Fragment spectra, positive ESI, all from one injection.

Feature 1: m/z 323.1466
55.890 36
80.882 55
102.018 50
123.042 135 C5H8NaO2+
123.081 107
135.164 43
159.116 56
191.069 72 C9H12NaO3+
193.083 88 C9H14NaO3+
209.079 240 C9H14NaO4+
323.147 999 C15H24NaO6+ precursor
Interpretation: The ion is C15H24NaO6+. Retention time: 3.9 min.

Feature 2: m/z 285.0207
92.050 201 C6H6N+
108.045 347 C6H6NO+
156.011 999 C6H6NO2S+
285.021 141 C10H10ClN4O2S+ precursor
Interpretation: Sulfachloropyridazine, C10H9ClN4O2S, [M+H]+, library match (level 2). SMILES Nc1ccc(S(=O)(=O)Nc2ccc(Cl)nn2)cc1. Retention time: 2.7 min.

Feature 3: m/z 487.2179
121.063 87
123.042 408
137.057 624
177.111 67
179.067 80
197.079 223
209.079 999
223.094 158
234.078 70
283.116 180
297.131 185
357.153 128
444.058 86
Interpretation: No confident match or formula. Retention time: 4.2 min.

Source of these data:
Acquired on: Q Exactive
Preparation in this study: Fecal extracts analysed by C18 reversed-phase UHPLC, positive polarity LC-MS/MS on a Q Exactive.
Sample metadata: material: standard mix; method: C18 RP-UHPLC, positive LC-MS/MS, Q Exactive; run type: standard
Study: SEED - Hyperbaric Follow-Up Nov 2020
